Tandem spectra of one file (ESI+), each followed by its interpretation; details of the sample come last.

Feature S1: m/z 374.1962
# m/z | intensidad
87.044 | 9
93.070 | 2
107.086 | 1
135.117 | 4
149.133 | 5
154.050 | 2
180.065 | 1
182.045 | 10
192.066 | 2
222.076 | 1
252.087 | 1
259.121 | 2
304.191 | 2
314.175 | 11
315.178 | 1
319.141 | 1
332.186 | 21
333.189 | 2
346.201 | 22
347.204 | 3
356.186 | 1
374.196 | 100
C21H28NO5+; most likely C21H27NO5 as [M+H]+. No structure assigned. Retention 6.1 min.
Chance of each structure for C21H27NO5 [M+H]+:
- CC(=O)OCCNc1cc(C2C(C)C=CC3CCCCC32)oc(=O)c1C=O (in silico) 0.13
- other 0.87
Fragment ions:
- m/z 87.044 C4H7O2+
- m/z 93.070 C7H9+
- m/z 107.086 C8H11+
- m/z 135.117 C10H15+
- m/z 149.133 C11H17+
- m/z 154.050 C7H8NO3+
- m/z 180.065 C9H10NO3+
- m/z 182.045 C8H8NO4+
- m/z 192.066 C10H10NO3+
- m/z 222.076 C11H12NO4+
- m/z 252.087 C12H14NO5+
- m/z 304.191 C18H26NO3+ (loss of C3H2O2)
- m/z 314.175 C19H24NO3+ (loss of C2H4O2)
- m/z 332.186 C19H26NO4+ (loss of C2H2O)
- m/z 346.201 C20H28NO4+ (loss of CO)
- m/z 356.186 C21H26NO4+ (loss of H2O)
- m/z 374.196 C21H28NO5+ (precursor)

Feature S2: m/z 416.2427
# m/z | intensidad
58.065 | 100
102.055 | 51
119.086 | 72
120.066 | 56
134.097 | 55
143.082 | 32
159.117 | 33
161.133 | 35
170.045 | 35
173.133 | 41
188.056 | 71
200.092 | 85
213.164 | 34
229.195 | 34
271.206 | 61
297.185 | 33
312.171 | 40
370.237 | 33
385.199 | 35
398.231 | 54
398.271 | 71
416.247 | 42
C24H34NO5+; most likely C24H33NO5 as [M+H]+. No structure assigned. Retention 6.1 min.
Fragment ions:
- m/z 58.065 C3H8N+
- m/z 102.055 C4H8NO2+
- m/z 119.086 C9H11+
- m/z 120.066 C4H10NO3+
- m/z 134.097 C9H12N+
- m/z 159.117 C12H15+
- m/z 161.133 C12H17+
- m/z 170.045 C7H8NO4+
- m/z 173.133 C13H17+
- m/z 188.056 C7H10NO5+
- m/z 200.092 C9H14NO4+
- m/z 213.164 C16H21+
- m/z 229.195 C17H25+
- m/z 271.206 C19H27O+
- m/z 297.185 C20H25O2+
- m/z 370.237 C23H32NO3+ (loss of CH2O2)
- m/z 416.247 C24H34NO5+ (precursor)

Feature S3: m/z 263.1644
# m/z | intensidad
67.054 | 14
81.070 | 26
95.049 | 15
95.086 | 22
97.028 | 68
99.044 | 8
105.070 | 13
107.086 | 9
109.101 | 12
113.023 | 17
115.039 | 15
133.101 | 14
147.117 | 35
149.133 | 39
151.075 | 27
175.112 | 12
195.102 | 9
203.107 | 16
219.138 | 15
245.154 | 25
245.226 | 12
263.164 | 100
C16H23O3+; most likely C16H22O3 as [M+H]+. No structure assigned. Retention 6.1 min.
Fragment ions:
- m/z 67.054 C5H7+
- m/z 81.070 C6H9+
- m/z 95.049 C6H7O+
- m/z 95.086 C7H11+
- m/z 97.028 C5H5O2+
- m/z 99.044 C5H7O2+
- m/z 105.070 C8H9+
- m/z 107.086 C8H11+
- m/z 109.101 C8H13+
- m/z 113.023 C5H5O3+
- m/z 115.039 C5H7O3+
- m/z 133.101 C10H13+
- m/z 147.117 C11H15+
- m/z 149.133 C11H17+
- m/z 151.075 C9H11O2+
- m/z 175.112 C12H15O+ (loss of C4H8O2)
- m/z 195.102 C11H15O3+ (loss of C5H8)
- m/z 203.107 C13H15O2+ (loss of C3H8O)
- m/z 219.138 C14H19O2+ (loss of C2H4O)
- m/z 245.154 C16H21O2+ (loss of H2O)
- m/z 263.164 C16H23O3+ (precursor)

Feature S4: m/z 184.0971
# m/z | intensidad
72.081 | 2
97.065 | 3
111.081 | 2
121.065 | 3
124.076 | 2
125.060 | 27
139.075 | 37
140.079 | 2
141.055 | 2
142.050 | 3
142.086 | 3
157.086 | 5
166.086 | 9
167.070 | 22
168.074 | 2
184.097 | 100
C9H14NO3+; most likely C9H13NO3 as [M+H]+. No structure assigned. Retention 6.1 min.
Chance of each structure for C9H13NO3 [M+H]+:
- 3-Aipta, CC(=O)C1=C(O)C(C(C)C)NC1=O 0.15
- other 0.85
Fragment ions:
- m/z 72.081 C4H10N+
- m/z 97.065 C6H9O+ (loss of C3H5NO2)
- m/z 111.081 C7H11O+ (loss of C2H3NO2)
- m/z 121.065 C8H9O+ (loss of CH5NO2)
- m/z 124.076 C7H10NO+ (loss of C2H4O2)
- m/z 125.060 C7H9O2+ (loss of C2H5NO)
- m/z 139.075 C8H11O2+ (loss of CH3NO)
- m/z 141.055 C7H9O3+ (loss of C2H5N)
- m/z 142.050 C6H8NO3+ (loss of C3H6)
- m/z 142.086 C7H12NO2+ (loss of C2H2O)
- m/z 157.086 C8H13O3+ (loss of HCN)
- m/z 166.086 C9H12NO2+ (loss of H2O)
- m/z 167.070 C9H11O3+ (loss of NH3)
- m/z 184.097 C9H14NO3+ (precursor)

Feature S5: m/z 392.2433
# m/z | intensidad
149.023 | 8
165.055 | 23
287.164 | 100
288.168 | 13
C22H34NO5+; most likely C22H30O5 as [M+NH4]+. No structure assigned. Retention 6.1 min.
Fragment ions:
- m/z 149.023 C8H5O3+
- m/z 165.055 C9H9O3+
- m/z 287.164 C18H23O3+

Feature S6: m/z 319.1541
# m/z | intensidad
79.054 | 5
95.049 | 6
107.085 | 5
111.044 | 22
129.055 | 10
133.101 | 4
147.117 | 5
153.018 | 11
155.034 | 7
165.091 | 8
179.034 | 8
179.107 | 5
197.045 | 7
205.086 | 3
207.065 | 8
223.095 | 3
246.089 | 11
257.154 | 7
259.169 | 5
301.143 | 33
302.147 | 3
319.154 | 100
C18H23O5+; most likely C18H22O5 as [M+H]+. No structure assigned. Retention 6.1 min.
Fragment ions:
- m/z 79.054 C6H7+
- m/z 95.049 C6H7O+
- m/z 107.085 C8H11+
- m/z 111.044 C6H7O2+
- m/z 129.055 C6H9O3+
- m/z 133.101 C10H13+
- m/z 147.117 C11H15+
- m/z 153.018 C7H5O4+
- m/z 155.034 C7H7O4+
- m/z 165.091 C10H13O2+
- m/z 179.034 C9H7O4+
- m/z 179.107 C11H15O2+
- m/z 197.045 C9H9O5+
- m/z 205.086 C12H13O3+
- m/z 207.065 C11H11O4+
- m/z 246.089 C14H14O4+•
- m/z 257.154 C17H21O2+ (loss of CH2O3)
- m/z 301.143 C18H21O4+ (loss of H2O)
- m/z 319.154 C18H23O5+ (precursor)

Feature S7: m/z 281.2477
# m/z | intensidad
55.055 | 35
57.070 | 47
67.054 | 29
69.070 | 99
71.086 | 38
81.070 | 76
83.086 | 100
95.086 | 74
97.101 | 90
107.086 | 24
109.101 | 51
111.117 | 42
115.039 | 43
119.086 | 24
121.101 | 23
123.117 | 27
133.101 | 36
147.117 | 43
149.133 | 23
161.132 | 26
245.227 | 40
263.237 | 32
The ion is C18H33O2+. Class: Fatty Acyls. Retention 6.2 min.
Fragment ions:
- m/z 55.055 C4H7+
- m/z 57.070 C4H9+
- m/z 67.054 C5H7+
- m/z 69.070 C5H9+
- m/z 71.086 C5H11+
- m/z 81.070 C6H9+
- m/z 83.086 C6H11+
- m/z 95.086 C7H11+
- m/z 97.101 C7H13+
- m/z 107.086 C8H11+
- m/z 109.101 C8H13+
- m/z 111.117 C8H15+
- m/z 119.086 C9H11+
- m/z 121.101 C9H13+
- m/z 123.117 C9H15+
- m/z 133.101 C10H13+
- m/z 147.117 C11H15+
- m/z 149.133 C11H17+
- m/z 245.227 C18H29+ (loss of 2 H2O)
- m/z 263.237 C18H31O+ (loss of H2O)

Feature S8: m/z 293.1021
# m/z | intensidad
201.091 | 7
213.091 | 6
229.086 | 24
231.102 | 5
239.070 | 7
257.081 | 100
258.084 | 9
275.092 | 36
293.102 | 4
Neutral formula C15H16O6 ([M+H]+); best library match Altenuene, SMILES COc1cc(O)c2c(c1)C1=CC(O)C(O)CC1(C)OC2=O. Belongs to Benzopyrans. Retention 6.2 min.
Fragment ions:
- m/z 201.091 C13H13O2+ (loss of C2H4O4)
- m/z 213.091 C14H13O2+ (loss of CH4O4)
- m/z 229.086 C14H13O3+ (loss of CH2O2 + H2O)
- m/z 231.102 C14H15O3+ (loss of CH2O3)
- m/z 239.070 C15H11O3+ (loss of 3 H2O)
- m/z 257.081 C15H13O4+ (loss of 2 H2O)
- m/z 275.092 C15H15O5+ (loss of H2O)
- m/z 293.102 C15H17O6+ (precursor)

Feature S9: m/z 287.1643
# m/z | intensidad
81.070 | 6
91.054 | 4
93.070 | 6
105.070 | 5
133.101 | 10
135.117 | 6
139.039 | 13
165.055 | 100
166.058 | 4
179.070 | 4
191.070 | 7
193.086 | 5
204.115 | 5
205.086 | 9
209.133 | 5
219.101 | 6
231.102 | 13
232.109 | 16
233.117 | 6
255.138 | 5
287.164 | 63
The ion is C18H23O3+. May be an in-source fragment. Retention 6.2 min.
Fragment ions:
- m/z 81.070 C6H9+
- m/z 91.054 C7H7+
- m/z 93.070 C7H9+
- m/z 105.070 C8H9+
- m/z 133.101 C10H13+
- m/z 135.117 C10H15+
- m/z 139.039 C7H7O3+
- m/z 165.055 C9H9O3+
- m/z 179.070 C10H11O3+
- m/z 191.070 C11H11O3+ (loss of C7H12)
- m/z 193.086 C11H13O3+ (loss of C7H10)
- m/z 205.086 C12H13O3+ (loss of C6H10)
- m/z 209.133 C16H17+ (loss of C2H6O3)
- m/z 219.101 C13H15O3+ (loss of C5H8)
- m/z 231.102 C14H15O3+ (loss of C4H8)
- m/z 232.109 C14H16O3+•
- m/z 233.117 C14H17O3+ (loss of C4H6)
- m/z 255.138 C17H19O2+ (loss of CH4O)
- m/z 287.164 C18H23O3+ (precursor)

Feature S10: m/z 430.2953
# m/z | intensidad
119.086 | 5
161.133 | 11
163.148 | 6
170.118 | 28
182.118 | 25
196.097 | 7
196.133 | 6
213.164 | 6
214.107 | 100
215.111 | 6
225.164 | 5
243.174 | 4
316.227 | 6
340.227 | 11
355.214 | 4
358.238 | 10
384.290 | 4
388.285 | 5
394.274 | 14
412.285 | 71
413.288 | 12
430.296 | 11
Level 2: C26H39NO4 | [M+H]+ | CCC(C)c1c(O)c(C(=O)C2C3C(C)CC(C)CC3C=CC2C2(C)OC2C)c(O)n1C Stereochemistry is not determined. Retention 6.2 min.
Fragment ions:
- m/z 119.086 C9H11+
- m/z 161.133 C12H17+
- m/z 163.148 C12H19+
- m/z 170.118 C9H16NO2+
- m/z 182.118 C10H16NO2+
- m/z 196.097 C10H14NO3+
- m/z 196.133 C11H18NO2+
- m/z 213.164 C16H21+
- m/z 214.107 C10H16NO4+
- m/z 225.164 C17H21+
- m/z 243.174 C17H23O+
- m/z 316.227 C20H30NO2+
- m/z 340.227 C22H30NO2+ (loss of C4H10O2)
- m/z 358.238 C22H32NO3+ (loss of C4H8O)
- m/z 384.290 C25H38NO2+ (loss of CH2O2)
- m/z 388.285 C24H38NO3+ (loss of C2H2O)
- m/z 394.274 C26H36NO2+ (loss of 2 H2O)
- m/z 412.285 C26H38NO3+ (loss of H2O)
- m/z 430.296 C26H40NO4+ (precursor)

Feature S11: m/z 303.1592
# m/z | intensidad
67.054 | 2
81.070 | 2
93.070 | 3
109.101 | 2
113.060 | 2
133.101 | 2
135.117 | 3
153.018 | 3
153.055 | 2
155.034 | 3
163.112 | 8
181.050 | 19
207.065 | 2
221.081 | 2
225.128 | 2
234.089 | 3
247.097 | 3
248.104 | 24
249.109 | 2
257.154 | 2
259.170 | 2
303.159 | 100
The ion is C18H23O4+. Retention 6.2 min.
Fragment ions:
- m/z 67.054 C5H7+
- m/z 81.070 C6H9+
- m/z 93.070 C7H9+
- m/z 109.101 C8H13+
- m/z 113.060 C6H9O2+
- m/z 133.101 C10H13+
- m/z 135.117 C10H15+
- m/z 153.018 C7H5O4+
- m/z 153.055 C8H9O3+
- m/z 155.034 C7H7O4+
- m/z 163.112 C11H15O+
- m/z 181.050 C9H9O4+
- m/z 207.065 C11H11O4+ (loss of C7H12)
- m/z 221.081 C12H13O4+ (loss of C6H10)
- m/z 225.128 C16H17O+ (loss of C2H6O3)
- m/z 234.089 C13H14O4+•
- m/z 247.097 C14H15O4+ (loss of C4H8)
- m/z 248.104 C14H16O4+•
- m/z 257.154 C17H21O2+ (loss of CH2O2)
- m/z 259.170 C17H23O2+ (loss of CO2)
- m/z 303.159 C18H23O4+ (precursor)

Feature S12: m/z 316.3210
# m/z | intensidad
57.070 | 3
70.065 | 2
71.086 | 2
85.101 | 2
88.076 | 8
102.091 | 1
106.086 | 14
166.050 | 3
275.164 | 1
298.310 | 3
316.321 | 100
The ion is C19H42NO2+. Retention 6.2 min.
Fragment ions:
- m/z 57.070 C4H9+
- m/z 71.086 C5H11+
- m/z 85.101 C6H13+
- m/z 298.310 C19H40NO+ (loss of H2O)
- m/z 316.321 C19H42NO2+ (precursor)

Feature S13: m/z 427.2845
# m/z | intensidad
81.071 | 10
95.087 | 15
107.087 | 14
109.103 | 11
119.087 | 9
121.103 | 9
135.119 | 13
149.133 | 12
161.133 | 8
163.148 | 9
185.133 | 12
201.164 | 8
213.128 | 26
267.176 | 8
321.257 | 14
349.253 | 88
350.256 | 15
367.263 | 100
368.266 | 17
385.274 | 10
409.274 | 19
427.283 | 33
The ion is C27H39O4+. Retention 6.2 min.
Fragment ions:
- m/z 149.133 C11H17+
- m/z 161.133 C12H17+
- m/z 163.148 C12H19+
- m/z 185.133 C14H17+
- m/z 201.164 C15H21+
- m/z 213.128 C15H17O+
- m/z 321.257 C24H33+
- m/z 349.253 C25H33O+ (loss of C2H6O3)
- m/z 367.263 C25H35O2+ (loss of C2H4O2)
- m/z 385.274 C25H37O3+ (loss of C2H2O)
- m/z 409.274 C27H37O3+ (loss of H2O)
- m/z 427.283 C27H39O4+ (precursor)

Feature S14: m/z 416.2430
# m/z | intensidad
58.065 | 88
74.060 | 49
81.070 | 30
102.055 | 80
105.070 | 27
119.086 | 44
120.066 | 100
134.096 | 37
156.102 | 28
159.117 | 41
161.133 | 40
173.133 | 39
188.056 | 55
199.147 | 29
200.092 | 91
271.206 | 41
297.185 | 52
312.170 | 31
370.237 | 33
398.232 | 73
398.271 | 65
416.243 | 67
C24H34NO5+; most likely C24H33NO5 as [M+H]+. No structure assigned. Retention 6.3 min.
Fragment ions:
- m/z 58.065 C3H8N+
- m/z 74.060 C3H8NO+
- m/z 81.070 C6H9+
- m/z 102.055 C4H8NO2+
- m/z 105.070 C8H9+
- m/z 119.086 C9H11+
- m/z 120.066 C4H10NO3+
- m/z 134.096 C9H12N+
- m/z 156.102 C8H14NO2+
- m/z 159.117 C12H15+
- m/z 161.133 C12H17+
- m/z 173.133 C13H17+
- m/z 188.056 C7H10NO5+
- m/z 200.092 C9H14NO4+
- m/z 271.206 C19H27O+
- m/z 297.185 C20H25O2+
- m/z 370.237 C23H32NO3+ (loss of CH2O2)
- m/z 398.232 C24H32NO4+ (loss of H2O)
- m/z 416.243 C24H34NO5+ (precursor)

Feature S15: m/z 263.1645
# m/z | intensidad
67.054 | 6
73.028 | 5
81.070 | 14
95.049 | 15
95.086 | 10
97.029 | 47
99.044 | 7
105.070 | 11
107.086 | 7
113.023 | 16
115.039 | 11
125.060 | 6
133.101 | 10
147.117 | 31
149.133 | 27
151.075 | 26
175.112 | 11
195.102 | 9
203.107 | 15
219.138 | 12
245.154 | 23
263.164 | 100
C16H23O3+; most likely C16H22O3 as [M+H]+. No structure assigned. Retention 6.3 min.
Fragment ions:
- m/z 67.054 C5H7+
- m/z 73.028 C3H5O2+
- m/z 81.070 C6H9+
- m/z 95.049 C6H7O+
- m/z 95.086 C7H11+
- m/z 97.029 C5H5O2+
- m/z 99.044 C5H7O2+
- m/z 105.070 C8H9+
- m/z 107.086 C8H11+
- m/z 113.023 C5H5O3+
- m/z 115.039 C5H7O3+
- m/z 125.060 C7H9O2+
- m/z 133.101 C10H13+
- m/z 147.117 C11H15+
- m/z 149.133 C11H17+
- m/z 151.075 C9H11O2+
- m/z 175.112 C12H15O+ (loss of C4H8O2)
- m/z 195.102 C11H15O3+ (loss of C5H8)
- m/z 203.107 C13H15O2+ (loss of C3H8O)
- m/z 219.138 C14H19O2+ (loss of C2H4O)
- m/z 245.154 C16H21O2+ (loss of H2O)
- m/z 263.164 C16H23O3+ (precursor)

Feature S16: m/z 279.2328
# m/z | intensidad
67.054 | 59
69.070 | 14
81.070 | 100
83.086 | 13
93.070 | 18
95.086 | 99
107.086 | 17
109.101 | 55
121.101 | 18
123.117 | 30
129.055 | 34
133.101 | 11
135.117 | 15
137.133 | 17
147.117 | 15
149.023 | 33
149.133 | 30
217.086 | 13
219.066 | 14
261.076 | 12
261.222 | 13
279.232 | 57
The ion is C18H31O2+. Class: Fatty Acyls. Retention 6.3 min.
Fragment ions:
- m/z 67.054 C5H7+
- m/z 69.070 C5H9+
- m/z 81.070 C6H9+
- m/z 83.086 C6H11+
- m/z 93.070 C7H9+
- m/z 95.086 C7H11+
- m/z 107.086 C8H11+
- m/z 109.101 C8H13+
- m/z 121.101 C9H13+
- m/z 123.117 C9H15+
- m/z 133.101 C10H13+
- m/z 135.117 C10H15+
- m/z 137.133 C10H17+
- m/z 147.117 C11H15+
- m/z 149.133 C11H17+
- m/z 261.222 C18H29O+ (loss of H2O)
- m/z 279.232 C18H31O2+ (precursor)

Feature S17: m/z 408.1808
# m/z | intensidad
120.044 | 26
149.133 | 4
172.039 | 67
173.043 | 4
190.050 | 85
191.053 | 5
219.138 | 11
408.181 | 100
Ion formula probably C24H26NO5+. Retention 6.3 min.
Fragment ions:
- m/z 120.044 C7H6NO+
- m/z 149.133 C11H17+
- m/z 172.039 C10H6NO2+
- m/z 190.050 C10H8NO3+
- m/z 219.138 C14H19O2+
- m/z 408.181 C24H26NO5+ (precursor)

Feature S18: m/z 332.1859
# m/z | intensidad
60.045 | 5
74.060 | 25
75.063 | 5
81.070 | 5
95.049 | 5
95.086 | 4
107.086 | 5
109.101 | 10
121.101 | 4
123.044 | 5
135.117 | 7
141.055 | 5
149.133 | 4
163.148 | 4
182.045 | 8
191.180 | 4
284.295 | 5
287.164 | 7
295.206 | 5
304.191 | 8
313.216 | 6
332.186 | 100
The ion is C19H26NO4+. Retention 6.3 min.
Fragment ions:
- m/z 60.045 C2H6NO+
- m/z 74.060 C3H8NO+
- m/z 81.070 C6H9+
- m/z 95.049 C6H7O+
- m/z 95.086 C7H11+
- m/z 107.086 C8H11+
- m/z 109.101 C8H13+
- m/z 121.101 C9H13+
- m/z 123.044 C7H7O2+
- m/z 135.117 C10H15+
- m/z 141.055 C7H9O3+
- m/z 149.133 C11H17+
- m/z 163.148 C12H19+
- m/z 182.045 C8H8NO4+
- m/z 191.180 C14H23+
- m/z 287.164 C18H23O3+ (loss of CH3NO)
- m/z 304.191 C18H26NO3+ (loss of CO)
- m/z 332.186 C19H26NO4+ (precursor)

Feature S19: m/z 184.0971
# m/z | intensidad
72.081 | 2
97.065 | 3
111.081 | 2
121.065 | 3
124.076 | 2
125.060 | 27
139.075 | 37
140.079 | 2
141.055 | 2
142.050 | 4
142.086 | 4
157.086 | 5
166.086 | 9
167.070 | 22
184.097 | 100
C9H14NO3+; most likely C9H13NO3 as [M+H]+. No structure assigned. Retention 6.3 min.
Chance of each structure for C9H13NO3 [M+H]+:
- 3-Aipta, CC(=O)C1=C(O)C(C(C)C)NC1=O 0.15
- other 0.85
Fragment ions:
- m/z 72.081 C4H10N+
- m/z 97.065 C6H9O+ (loss of C3H5NO2)
- m/z 111.081 C7H11O+ (loss of C2H3NO2)
- m/z 121.065 C8H9O+ (loss of CH5NO2)
- m/z 124.076 C7H10NO+ (loss of C2H4O2)
- m/z 125.060 C7H9O2+ (loss of C2H5NO)
- m/z 139.075 C8H11O2+ (loss of CH3NO)
- m/z 141.055 C7H9O3+ (loss of C2H5N)
- m/z 142.050 C6H8NO3+ (loss of C3H6)
- m/z 142.086 C7H12NO2+ (loss of C2H2O)
- m/z 157.086 C8H13O3+ (loss of HCN)
- m/z 166.086 C9H12NO2+ (loss of H2O)
- m/z 167.070 C9H11O3+ (loss of NH3)
- m/z 184.097 C9H14NO3+ (precursor)

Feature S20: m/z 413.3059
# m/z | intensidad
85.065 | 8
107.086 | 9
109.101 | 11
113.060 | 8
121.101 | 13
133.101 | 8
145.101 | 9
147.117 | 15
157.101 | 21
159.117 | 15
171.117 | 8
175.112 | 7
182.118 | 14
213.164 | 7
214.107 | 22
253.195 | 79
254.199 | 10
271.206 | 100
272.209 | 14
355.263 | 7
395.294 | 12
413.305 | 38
The ion is C27H41O3+. Retention 6.3 min.
Fragment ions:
- m/z 85.065 C5H9O+
- m/z 107.086 C8H11+
- m/z 109.101 C8H13+
- m/z 113.060 C6H9O2+
- m/z 121.101 C9H13+
- m/z 133.101 C10H13+
- m/z 145.101 C11H13+
- m/z 147.117 C11H15+
- m/z 157.101 C12H13+
- m/z 159.117 C12H15+
- m/z 171.117 C13H15+
- m/z 175.112 C12H15O+
- m/z 213.164 C16H21+
- m/z 253.195 C19H25+
- m/z 271.206 C19H27O+
- m/z 355.263 C24H35O2+ (loss of C3H6O)
- m/z 395.294 C27H39O2+ (loss of H2O)
- m/z 413.305 C27H41O3+ (precursor)

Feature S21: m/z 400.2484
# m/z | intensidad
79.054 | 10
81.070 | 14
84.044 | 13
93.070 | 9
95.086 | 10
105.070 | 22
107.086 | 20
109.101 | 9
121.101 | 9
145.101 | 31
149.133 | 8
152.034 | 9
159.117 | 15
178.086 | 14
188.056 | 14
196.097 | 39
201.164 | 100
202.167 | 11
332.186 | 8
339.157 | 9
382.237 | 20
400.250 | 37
C24H33NO4, [M+H]+: Altersetin or an isomer (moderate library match). CC=CC=CC1C=CC2CC(C)CCC2C1(C)C(O)=C1C(=O)C(C(C)O)N=C1O Ambiguous: CC=CC=CC1C=CC2CC(C)CCC2C1(C)C(=O)c1c(O)[nH]c(C(C)O)c1O fits too. Retention 6.3 min.
Fragment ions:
- m/z 79.054 C6H7+
- m/z 81.070 C6H9+
- m/z 84.044 C4H6NO+
- m/z 93.070 C7H9+
- m/z 95.086 C7H11+
- m/z 105.070 C8H9+
- m/z 107.086 C8H11+
- m/z 109.101 C8H13+
- m/z 121.101 C9H13+
- m/z 145.101 C11H13+
- m/z 152.034 C7H6NO3+
- m/z 159.117 C12H15+
- m/z 178.086 C10H12NO2+
- m/z 196.097 C10H14NO3+
- m/z 201.164 C15H21+
- m/z 332.186 C19H26NO4+ (loss of C5H8)
- m/z 382.237 C24H32NO3+ (loss of H2O)
- m/z 400.250 C24H34NO4+ (precursor)

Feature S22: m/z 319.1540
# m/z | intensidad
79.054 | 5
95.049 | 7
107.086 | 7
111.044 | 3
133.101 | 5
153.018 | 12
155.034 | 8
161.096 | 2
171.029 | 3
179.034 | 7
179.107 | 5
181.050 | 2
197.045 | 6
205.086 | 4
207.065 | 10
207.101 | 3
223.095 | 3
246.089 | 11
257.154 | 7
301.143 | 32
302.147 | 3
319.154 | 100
The ion is C18H23O5+. Retention 6.3 min.
Fragment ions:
- m/z 79.054 C6H7+
- m/z 95.049 C6H7O+
- m/z 107.086 C8H11+
- m/z 111.044 C6H7O2+
- m/z 133.101 C10H13+
- m/z 153.018 C7H5O4+
- m/z 155.034 C7H7O4+
- m/z 161.096 C11H13O+
- m/z 171.029 C7H7O5+
- m/z 179.034 C9H7O4+
- m/z 179.107 C11H15O2+
- m/z 181.050 C9H9O4+
- m/z 197.045 C9H9O5+
- m/z 205.086 C12H13O3+
- m/z 207.065 C11H11O4+
- m/z 207.101 C12H15O3+
- m/z 246.089 C14H14O4+•
- m/z 257.154 C17H21O2+ (loss of CH2O3)
- m/z 301.143 C18H21O4+ (loss of H2O)
- m/z 319.154 C18H23O5+ (precursor)

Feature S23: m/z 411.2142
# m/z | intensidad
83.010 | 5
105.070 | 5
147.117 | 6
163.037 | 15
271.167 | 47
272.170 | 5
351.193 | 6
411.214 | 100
C23H32NaO5+; most likely C23H32O5 as [M+Na]+. No structure assigned. Retention 6.3 min.
Chance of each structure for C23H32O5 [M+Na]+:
- Tricycloalternarene b, CC(=O)OCC(C)=CCCC(C)C1=CCC2(C)OC3=C(CC12)C(=O)C(O)CC3 0.11
- other 0.89
Fragment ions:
- m/z 83.010 C2H4NaO2+
- m/z 105.070 C8H9+
- m/z 147.117 C11H15+
- m/z 163.037 C7H8NaO3+
- m/z 271.167 C16H24NaO2+
- m/z 351.193 C21H28NaO3+ (loss of C2H4O2)
- m/z 411.214 C23H32NaO5+ (precursor)

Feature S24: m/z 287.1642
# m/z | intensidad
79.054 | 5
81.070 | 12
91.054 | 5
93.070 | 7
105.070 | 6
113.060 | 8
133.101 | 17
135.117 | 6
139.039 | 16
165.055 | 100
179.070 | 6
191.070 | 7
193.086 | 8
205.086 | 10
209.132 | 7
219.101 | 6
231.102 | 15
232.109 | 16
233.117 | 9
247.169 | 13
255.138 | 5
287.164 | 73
The ion is C18H23O3+. May be an in-source fragment. Retention 6.4 min.
Fragment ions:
- m/z 79.054 C6H7+
- m/z 81.070 C6H9+
- m/z 91.054 C7H7+
- m/z 93.070 C7H9+
- m/z 105.070 C8H9+
- m/z 113.060 C6H9O2+
- m/z 133.101 C10H13+
- m/z 135.117 C10H15+
- m/z 139.039 C7H7O3+
- m/z 165.055 C9H9O3+
- m/z 179.070 C10H11O3+
- m/z 191.070 C11H11O3+ (loss of C7H12)
- m/z 193.086 C11H13O3+ (loss of C7H10)
- m/z 205.086 C12H13O3+ (loss of C6H10)
- m/z 209.132 C16H17+ (loss of C2H6O3)
- m/z 219.101 C13H15O3+ (loss of C5H8)
- m/z 231.102 C14H15O3+ (loss of C4H8)
- m/z 232.109 C14H16O3+•
- m/z 233.117 C14H17O3+ (loss of C4H6)
- m/z 255.138 C17H19O2+ (loss of CH4O)
- m/z 287.164 C18H23O3+ (precursor)

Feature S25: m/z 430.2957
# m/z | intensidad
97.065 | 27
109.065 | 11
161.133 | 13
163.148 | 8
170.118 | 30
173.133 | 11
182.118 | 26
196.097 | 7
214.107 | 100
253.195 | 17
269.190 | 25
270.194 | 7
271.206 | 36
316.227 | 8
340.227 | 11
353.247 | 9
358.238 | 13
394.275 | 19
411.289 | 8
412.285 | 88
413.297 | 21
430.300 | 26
Level 3: C26H39NO4 | [M+H]+ | C1(C)(C2C=CC3CC(C)CC(C)C3C2C(=O)c2c(O)c(C(C)CC)n(C)c2O)OC1C or isomer. Retention 6.4 min.
Fragment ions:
- m/z 97.065 C6H9O+
- m/z 161.133 C12H17+
- m/z 163.148 C12H19+
- m/z 170.118 C9H16NO2+
- m/z 182.118 C10H16NO2+
- m/z 196.097 C10H14NO3+
- m/z 214.107 C10H16NO4+
- m/z 316.227 C20H30NO2+
- m/z 340.227 C22H30NO2+ (loss of C4H10O2)
- m/z 358.238 C22H32NO3+ (loss of C4H8O)
- m/z 394.275 C26H36NO2+ (loss of 2 H2O)
- m/z 412.285 C26H38NO3+ (loss of H2O)
- m/z 430.300 C26H40NO4+ (precursor)

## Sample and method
Sample origin: Alternaria
Instrument: Q Exactive
Material: fungal culture extract
Time: 3 weeks
Extract: ethyl acetate
Method: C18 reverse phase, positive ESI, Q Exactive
Dataset: Chemical and Genetic Fungal Diversity
Tags: LCMS, ALTERNARIA
Accession: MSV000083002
